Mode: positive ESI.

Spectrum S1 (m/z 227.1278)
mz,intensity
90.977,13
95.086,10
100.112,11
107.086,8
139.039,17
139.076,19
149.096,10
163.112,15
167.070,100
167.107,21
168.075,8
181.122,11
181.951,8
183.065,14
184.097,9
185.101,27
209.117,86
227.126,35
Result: Ion formula probably C12H19O4+. Confidence 0.56. Retention time: 6.1 min.
Peak formulas, by exact mass: 95.086 C7H11+ | 107.086 C8H11+ | 139.039 C7H7O3+ (C5H12O lost) | 139.076 C8H11O2+ (C4H8O2 lost) | 149.096 C10H13O+ (C2H6O3 lost) | 163.112 C11H15O+ (CH2O2 + H2O lost) | 167.070 C9H11O3+ (C3H8O lost) | 167.107 C10H15O2+ (C2H4O2 lost) | 181.122 C11H17O2+ (CH2O2 lost) | 183.065 C9H11O4+ (C3H8 lost) | 209.117 C12H17O3+ (H2O lost) | 227.126 C12H19O4+ precursor

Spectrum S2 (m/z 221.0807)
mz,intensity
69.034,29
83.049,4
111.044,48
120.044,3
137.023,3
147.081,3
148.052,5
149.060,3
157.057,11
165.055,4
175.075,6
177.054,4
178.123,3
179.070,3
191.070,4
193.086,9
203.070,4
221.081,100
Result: The ion is C12H13O4+. Confidence 0.99. Retention time: 6.2 min.
Peak formulas, by exact mass: 69.034 C4H5O+ | 83.049 C5H7O+ | 111.044 C6H7O2+ | 137.023 C7H5O3+ (C5H8O lost) | 147.081 C10H11O+ (C2H2O3 lost) | 149.060 C9H9O2+ (C3H4O2 lost) | 165.055 C9H9O3+ (C3H4O lost) | 175.075 C11H11O2+ (CH2O2 lost) | 177.054 C10H9O3+ (C2H4O lost) | 179.070 C10H11O3+ (C2H2O lost) | 191.070 C11H11O3+ (CH2O lost) | 193.086 C11H13O3+ (CO lost) | 203.070 C12H11O3+ (H2O lost) | 221.081 C12H13O4+ precursor

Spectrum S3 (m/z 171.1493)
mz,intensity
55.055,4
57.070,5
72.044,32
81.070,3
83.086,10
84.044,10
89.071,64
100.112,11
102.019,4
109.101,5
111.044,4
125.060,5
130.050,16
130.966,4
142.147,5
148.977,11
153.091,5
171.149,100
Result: Ion C9H19N2O+, likely [M+H]+ of C9H18N2O; structure open. Confidence 0.92. Retention time: 6.2 min.
Peak formulas, by exact mass: 55.055 C4H7+ | 57.070 C4H9+ | 72.044 C3H6NO+ (C6H13N lost) | 81.070 C6H9+ (C3H10N2O lost) | 83.086 C6H11+ (C3H8N2O lost) | 84.044 C4H6NO+ (C5H13N lost) | 89.071 C3H9N2O+ (C6H10 lost) | 100.112 C6H14N+ (C3H5NO lost) | 109.101 C8H13+ (CH6N2O lost) | 171.149 C9H19N2O+ precursor
Candidates for C9H18N2O [M+H]+, with the chance of each: 0.14 3-Cyclohexyl-1,1-dimethylurea, CN(C)C(=O)NC1CCCCC1 | 0.86 not listed

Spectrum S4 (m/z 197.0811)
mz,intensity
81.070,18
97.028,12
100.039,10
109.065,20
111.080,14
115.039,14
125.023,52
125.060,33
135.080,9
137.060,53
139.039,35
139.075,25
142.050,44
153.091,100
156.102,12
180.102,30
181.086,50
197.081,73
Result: The ion is C10H13O4+. Confidence 0.99. Retention time: 6.2 min.
Peak formulas, by exact mass: 81.070 C6H9+ | 97.028 C5H5O2+ | 109.065 C7H9O+ (C3H4O3 lost) | 111.080 C7H11O+ (C3H2O3 lost) | 115.039 C5H7O3+ (C5H6O lost) | 125.023 C6H5O3+ (C4H8O lost) | 125.060 C7H9O2+ (C3H4O2 lost) | 135.080 C9H11O+ (CH2O3 lost) | 137.060 C8H9O2+ (C2H4O2 lost) | 139.039 C7H7O3+ (C3H6O lost) | 139.075 C8H11O2+ (C2H2O2 lost) | 153.091 C9H13O2+ (CO2 lost) | 197.081 C10H13O4+ precursor

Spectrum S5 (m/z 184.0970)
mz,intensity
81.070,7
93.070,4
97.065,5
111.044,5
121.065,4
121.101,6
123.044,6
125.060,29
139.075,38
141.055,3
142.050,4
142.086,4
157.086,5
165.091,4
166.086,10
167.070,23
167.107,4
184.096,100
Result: The ion is C9H14NO3+. Confidence 1.00. Retention time: 6.2 min.
Peak formulas, by exact mass: 81.070 C6H9+ | 93.070 C7H9+ (C2H5NO3 lost) | 97.065 C6H9O+ (C3H5NO2 lost) | 111.044 C6H7O2+ (C3H7NO lost) | 121.065 C8H9O+ (CH5NO2 lost) | 123.044 C7H7O2+ (C2H7NO lost) | 125.060 C7H9O2+ (C2H5NO lost) | 139.075 C8H11O2+ (CH3NO lost) | 141.055 C7H9O3+ (C2H5N lost) | 142.050 C6H8NO3+ (C3H6 lost) | 142.086 C7H12NO2+ (C2H2O lost) | 157.086 C8H13O3+ (HCN lost) | 166.086 C9H12NO2+ (H2O lost) | 167.070 C9H11O3+ (NH3 lost) | 184.096 C9H14NO3+ precursor

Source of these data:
Mass spectrometer: Q Exactive
Method: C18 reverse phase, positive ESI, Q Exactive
Run type: blank
Data set: Chemical and Genetic Fungal Diversity
